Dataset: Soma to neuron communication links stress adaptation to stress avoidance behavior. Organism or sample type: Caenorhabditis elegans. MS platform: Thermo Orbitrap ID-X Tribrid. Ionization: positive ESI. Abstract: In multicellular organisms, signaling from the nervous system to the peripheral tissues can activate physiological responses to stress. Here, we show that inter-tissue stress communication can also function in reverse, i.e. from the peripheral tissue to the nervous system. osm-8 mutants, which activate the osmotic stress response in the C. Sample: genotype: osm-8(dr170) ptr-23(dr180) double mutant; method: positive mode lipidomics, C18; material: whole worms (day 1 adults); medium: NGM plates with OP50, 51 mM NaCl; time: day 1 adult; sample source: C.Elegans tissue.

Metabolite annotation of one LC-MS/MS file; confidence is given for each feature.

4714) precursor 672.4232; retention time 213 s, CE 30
strong (>30%): 184.073 [C5H15NO4P+]
medium (5-30%): 672.423 [precursor]
Interpretation: The ion is C35H63NO9P+. Estimated probability 0.96.

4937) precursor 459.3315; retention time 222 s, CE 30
strong (>30%): 117.055 [C5H9O3+] 381.299 [C23H41O4+ (loss of C2H6O3)]
medium (5-30%): 57.033 [C3H5O+] 59.060 88.112 95.086 [C7H11+] 97.101 [C7H13+] 119.085 [C9H11+] 123.117 [C9H15+] 196.183 265.251 [C18H33O+ (loss of C7H14O6)] 339.289 [C21H39O3+ (loss of C4H8O4)] 358.295
Interpretation: Ion C25H47O7+, likely [M+H]+ of C25H46O7; structure open. Estimated probability 0.95.
Structure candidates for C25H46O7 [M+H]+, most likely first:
- 9% CCCCCCCCCCCCCCCC(CC(=O)OC(CO)COC(C)=O)OC(C)=O
- 91% none of these

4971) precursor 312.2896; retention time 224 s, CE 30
strong (>30%): 62.060 [C2H8NO+]
medium (5-30%): 83.085 [C6H11+] 109.101 [C8H13+] 202.838 295.263 [C19H35O2+ (loss of NH3)] 312.290 [precursor]
Interpretation: [M+H]+ of NAE 17:1, C19H37NO2 (rule-based lipid annotation).
